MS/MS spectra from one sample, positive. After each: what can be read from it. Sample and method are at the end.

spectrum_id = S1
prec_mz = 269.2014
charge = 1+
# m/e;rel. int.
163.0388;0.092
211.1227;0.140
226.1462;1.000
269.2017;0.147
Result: Ion C18H25N2+, likely [M+H]+ of C18H24N2; structure open. tR 261 s.
Peak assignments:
269.2017: precursor
226.1462: C15H18N2+•
211.1227: C14H15N2+ (C4H10 lost)
Structure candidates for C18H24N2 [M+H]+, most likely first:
4-N-phenyl-1-N,4-N-di(propan-2-yl)benzene-1,4-diamine, CC(C)Nc1ccc(N(c2ccccc2)C(C)C)cc1 (0.22)
N-propan-2-yl-4-[4-(propan-2-ylamino)phenyl]aniline, CC(C)Nc1ccc(-c2ccc(NC(C)C)cc2)cc1 (0.03)
something else (0.75)

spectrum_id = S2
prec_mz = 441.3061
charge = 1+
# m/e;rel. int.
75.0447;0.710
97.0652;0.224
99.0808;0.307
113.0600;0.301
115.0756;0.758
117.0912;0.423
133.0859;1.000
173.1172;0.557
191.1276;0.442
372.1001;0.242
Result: Ion C21H45O9+, likely [M+H]+ of C21H44O9; structure open. tR 270 s.
Peak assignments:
191.1276: C9H19O4+
173.1172: C9H17O3+
133.0859: C6H13O3+
117.0912: C6H13O2+
115.0756: C6H11O2+
113.0600: C6H9O2+
99.0808: C6H11O+
97.0652: C6H9O+
75.0447: C3H7O2+

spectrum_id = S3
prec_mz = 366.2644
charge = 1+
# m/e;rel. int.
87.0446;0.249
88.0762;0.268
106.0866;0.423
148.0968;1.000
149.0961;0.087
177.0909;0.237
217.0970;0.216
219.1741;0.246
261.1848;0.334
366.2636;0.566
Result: Ion C21H36NO4+, likely [M+H]+ of C21H35NO4; structure open. tR 306 s.
Peak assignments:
366.2636: precursor
261.1848: C17H25O2+
219.1741: C15H23O+
177.0909: C11H13O2+
149.0961: C10H13O+
148.0968: C6H14NO3+
106.0866: C4H12NO2+
88.0762: C4H10NO+
87.0446: C4H7O2+

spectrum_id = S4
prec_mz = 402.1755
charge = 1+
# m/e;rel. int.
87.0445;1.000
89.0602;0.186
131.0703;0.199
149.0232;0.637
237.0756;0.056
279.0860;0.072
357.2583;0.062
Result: Ion C18H28NO9+, likely [M+NH4]+ of C18H24O9; structure open. tR 287 s.
Peak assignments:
237.0756: C12H13O5+
149.0232: C8H5O3+
131.0703: C6H11O3+
89.0602: C4H9O2+
87.0445: C4H7O2+
Structure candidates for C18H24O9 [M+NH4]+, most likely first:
CC(=O)OCCOCCOC(=O)c1ccccc1C(=O)OCCOCCO (in silico) (0.20)
something else (0.80)

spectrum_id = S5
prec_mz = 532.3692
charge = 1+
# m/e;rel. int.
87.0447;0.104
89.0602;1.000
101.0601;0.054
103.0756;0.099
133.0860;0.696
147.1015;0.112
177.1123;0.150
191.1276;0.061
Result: Ion C24H54NO11+, likely [M+NH4]+ of C24H50O11; structure open. Class: Organooxygen compounds. tR 257 s.
Peak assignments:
191.1276: C9H19O4+
177.1123: C8H17O4+
147.1015: C7H15O3+
133.0860: C6H13O3+
103.0756: C5H11O2+
101.0601: C5H9O2+
89.0602: C4H9O2+
87.0447: C4H7O2+
Structure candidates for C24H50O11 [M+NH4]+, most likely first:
CC(CO)OCC(C)OCC(C)OCC(C)OCCOCCOCCOCCOCCOCCO (in silico) (0.08)
CCCCOCCOCCOCCOCCOCCOCCOCCOCCOCCOCCO (0.08)
CCC(C)OCCOCCOCCOCCOCCOCCOCCOCCOCCOCCO (0.04)
something else (0.80)

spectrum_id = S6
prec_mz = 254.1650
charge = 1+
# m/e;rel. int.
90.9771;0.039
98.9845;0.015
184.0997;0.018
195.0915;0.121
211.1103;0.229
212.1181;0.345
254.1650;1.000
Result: Ion C16H20N3+, likely [M+H]+ of C16H19N3; structure open. tR 261 s.
Peak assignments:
254.1650: precursor
212.1181: C13H14N3+ (C3H6 lost)
211.1103: C13H13N3+•
195.0915: C13H11N2+ (C3H9N lost)

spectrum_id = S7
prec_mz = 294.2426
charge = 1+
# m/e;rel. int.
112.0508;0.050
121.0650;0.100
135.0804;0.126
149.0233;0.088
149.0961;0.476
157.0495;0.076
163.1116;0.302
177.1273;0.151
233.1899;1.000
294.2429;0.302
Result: Composition C18H32NO2+; not identified further. tR 307 s.
Peak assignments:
294.2429: precursor
233.1899: C16H25O+ (C2H7NO lost)
177.1273: C12H17O+
163.1116: C11H15O+
149.0961: C10H13O+
135.0804: C9H11O+
121.0650: C8H9O+

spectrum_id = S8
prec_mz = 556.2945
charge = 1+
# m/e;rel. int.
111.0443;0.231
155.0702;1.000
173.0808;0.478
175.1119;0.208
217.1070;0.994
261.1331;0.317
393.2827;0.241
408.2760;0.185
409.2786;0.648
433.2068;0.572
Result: Ion C24H46NO13+, likely [M+NH4]+ of C24H42O13; structure open. tR 280 s.
Peak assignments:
409.2786: C20H41O8+
408.2760: C23H38NO5+
261.1331: C12H21O6+
217.1070: C10H17O5+
175.1119: C12H15O+
173.0808: C8H13O4+
155.0702: C8H11O3+
111.0443: C6H7O2+
Structure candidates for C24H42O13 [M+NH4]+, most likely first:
O=C(CCCCC(=O)OCCOCCOC(=O)CCCCC(=O)OCCOCCO)OCCOCCO (in silico) (0.18)
something else (0.82)

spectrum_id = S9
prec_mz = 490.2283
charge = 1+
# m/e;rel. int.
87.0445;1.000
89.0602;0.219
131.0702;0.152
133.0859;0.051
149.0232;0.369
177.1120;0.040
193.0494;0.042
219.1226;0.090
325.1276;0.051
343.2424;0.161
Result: Ion C22H36NO11+, likely [M+NH4]+ of C22H32O11; structure open. tR 290 s.
Peak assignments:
325.1276: C16H21O7+
219.1226: C10H19O5+
193.0494: C10H9O4+
177.1120: C8H17O4+
149.0232: C8H5O3+
133.0859: C6H13O3+
131.0702: C6H11O3+
89.0602: C4H9O2+
87.0445: C4H7O2+

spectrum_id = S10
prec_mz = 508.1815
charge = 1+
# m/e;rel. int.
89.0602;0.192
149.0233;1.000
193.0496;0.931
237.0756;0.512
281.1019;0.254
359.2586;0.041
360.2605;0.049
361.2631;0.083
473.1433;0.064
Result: Ion C24H30NO11+, likely [M+NH4]+ of C24H26O11; structure open. tR 307 s.
Peak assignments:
473.1433: C24H25O10+ (H2O + NH3 lost)
281.1019: C14H17O6+
237.0756: C12H13O5+
193.0496: C10H9O4+
149.0233: C8H5O3+
89.0602: C4H9O2+

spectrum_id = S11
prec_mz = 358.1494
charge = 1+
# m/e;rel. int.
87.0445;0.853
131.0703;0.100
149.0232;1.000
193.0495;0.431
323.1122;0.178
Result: Ion C16H24NO8+, likely [M+NH4]+ of C16H20O8; structure open. tR 277 s.
Peak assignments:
323.1122: C16H19O7+ (H2O + NH3 lost)
193.0495: C10H9O4+
149.0232: C8H5O3+
131.0703: C6H11O3+
87.0445: C4H7O2+
Structure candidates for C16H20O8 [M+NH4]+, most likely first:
CC(=O)OCCOCCOC(=O)c1ccccc1C(=O)OCCO (in silico) (0.13)
something else (0.87)

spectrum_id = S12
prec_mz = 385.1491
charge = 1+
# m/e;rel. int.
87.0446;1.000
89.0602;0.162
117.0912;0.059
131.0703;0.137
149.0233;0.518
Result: Ion C18H25O9+, likely [M+H]+ of C18H24O9; structure open. tR 283 s.
Peak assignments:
149.0233: C8H5O3+
131.0703: C6H11O3+
117.0912: C6H13O2+
89.0602: C4H9O2+
87.0446: C4H7O2+
Structure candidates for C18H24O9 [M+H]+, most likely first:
CC(=O)OCCOCCOCCOCCOC(=O)c1ccccc1C(=O)O (in silico) (0.08)
CC(=O)OCCOCCOC(=O)c1ccccc1C(=O)OCCOCCO (in silico) (0.08)
something else (0.84)

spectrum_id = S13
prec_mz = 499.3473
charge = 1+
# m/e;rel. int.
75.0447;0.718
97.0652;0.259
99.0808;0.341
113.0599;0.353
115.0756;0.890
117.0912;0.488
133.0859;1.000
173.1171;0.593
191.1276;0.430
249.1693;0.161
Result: Ion C24H51O10+, likely [M+H]+ of C24H50O10; structure open. tR 280 s.
Peak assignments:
249.1693: C12H25O5+
191.1276: C9H19O4+
173.1171: C9H17O3+
133.0859: C6H13O3+
117.0912: C6H13O2+
115.0756: C6H11O2+
113.0599: C6H9O2+
99.0808: C6H11O+
97.0652: C6H9O+
75.0447: C3H7O2+

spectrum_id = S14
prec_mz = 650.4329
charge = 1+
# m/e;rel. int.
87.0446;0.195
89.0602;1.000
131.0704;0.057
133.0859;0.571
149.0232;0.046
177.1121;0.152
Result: Ion C29H64NO14+, likely [M+NH4]+ of C29H60O14; structure open. tR 254 s.
Peak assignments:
177.1121: C8H17O4+
149.0232: C8H5O3+
133.0859: C6H13O3+
131.0704: C6H11O3+
89.0602: C4H9O2+
87.0446: C4H7O2+

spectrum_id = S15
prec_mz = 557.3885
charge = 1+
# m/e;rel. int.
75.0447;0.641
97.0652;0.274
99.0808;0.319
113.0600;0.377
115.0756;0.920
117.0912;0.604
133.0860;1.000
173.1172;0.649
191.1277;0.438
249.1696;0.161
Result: Ion C27H57O11+, likely [M+H]+ of C27H56O11; structure open. tR 302 s.
Peak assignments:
249.1696: C12H25O5+
191.1277: C9H19O4+
173.1172: C9H17O3+
133.0860: C6H13O3+
117.0912: C6H13O2+
115.0756: C6H11O2+
113.0600: C6H9O2+
99.0808: C6H11O+
97.0652: C6H9O+
75.0447: C3H7O2+

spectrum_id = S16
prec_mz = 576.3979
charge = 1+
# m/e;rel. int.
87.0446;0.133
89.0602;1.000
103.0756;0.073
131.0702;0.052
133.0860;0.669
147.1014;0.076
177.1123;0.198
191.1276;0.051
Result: Ion C26H58NO12+, likely [M+NH4]+ of C26H54O12; structure open. tR 262 s.
Peak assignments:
191.1276: C9H19O4+
177.1123: C8H17O4+
147.1014: C7H15O3+
133.0860: C6H13O3+
131.0702: C6H11O3+
103.0756: C5H11O2+
89.0602: C4H9O2+
87.0446: C4H7O2+
Structure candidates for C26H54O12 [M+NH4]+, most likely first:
COCCOCCOCCOCCOCCOCCOCCOCCOCCOCCOCCOC(C)C (0.21)
CCCOCCOCCOCCOCCOCCOCCOCCOCCOCCOCCOCCOC (0.09)
CCCOCCOCCOCCOCC(COCCOCCOCCOC)OCCOCCOCCOC (0.04)
something else (0.66)

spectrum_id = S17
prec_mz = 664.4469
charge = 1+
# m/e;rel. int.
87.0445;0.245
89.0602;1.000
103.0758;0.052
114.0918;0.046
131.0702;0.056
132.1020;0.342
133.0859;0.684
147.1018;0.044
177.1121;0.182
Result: Composition C30H66NO14+; not identified further. tR 270 s.
Peak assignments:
177.1121: C8H17O4+
147.1018: C7H15O3+
133.0859: C6H13O3+
131.0702: C6H11O3+
103.0758: C5H11O2+
89.0602: C4H9O2+
87.0445: C4H7O2+

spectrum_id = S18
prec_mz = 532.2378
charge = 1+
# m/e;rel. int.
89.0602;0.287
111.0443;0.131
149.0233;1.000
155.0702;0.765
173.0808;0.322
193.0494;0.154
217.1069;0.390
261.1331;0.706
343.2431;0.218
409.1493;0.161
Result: Ion C24H38NO12+, likely [M+NH4]+ of C24H34O12; structure open. tR 291 s.
Peak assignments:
261.1331: C12H21O6+
217.1069: C10H17O5+
193.0494: C10H9O4+
173.0808: C8H13O4+
155.0702: C8H11O3+
149.0233: C8H5O3+
111.0443: C6H7O2+
89.0602: C4H9O2+

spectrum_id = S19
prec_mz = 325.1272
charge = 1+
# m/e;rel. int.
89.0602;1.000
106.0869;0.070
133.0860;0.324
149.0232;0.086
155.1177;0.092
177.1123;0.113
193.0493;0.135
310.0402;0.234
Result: Composition C16H21O7+; not identified further. tR 293 s.
Peak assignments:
193.0493: C10H9O4+
177.1123: C8H17O4+
149.0232: C8H5O3+
133.0860: C6H13O3+
89.0602: C4H9O2+
Structure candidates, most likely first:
O=C(O)c1ccccc1C(=O)OCCOCCOCCOCCO as [M+H-H2O]+ (0.30)
O=C1OCCOCCOCCOCCOC(=O)c2cccc1c2 as [M+H]+ (0.14)
O=C1OCCOCCOCCOCCOC(=O)c2ccccc21 as [M+H]+ (0.05)
something else (0.51)

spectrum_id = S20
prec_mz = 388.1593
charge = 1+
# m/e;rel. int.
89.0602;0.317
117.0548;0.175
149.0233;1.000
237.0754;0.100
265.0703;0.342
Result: Ion C17H26NO9+, likely [M+NH4]+ of C17H22O9; structure open. Class: Benzene and substituted derivatives. tR 273 s.
Peak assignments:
237.0754: C12H13O5+
149.0233: C8H5O3+
117.0548: C5H9O3+
89.0602: C4H9O2+

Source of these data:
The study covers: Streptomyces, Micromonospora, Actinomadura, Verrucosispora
Mass spectrometer: Q Exactive
Material: bacterial culture crude extract
Extract: ethyl acetate
Medium: medium A1
Time: 7 days
Strain: PTE-004
Method: Q Exactive, C18, positive mode
Dataset: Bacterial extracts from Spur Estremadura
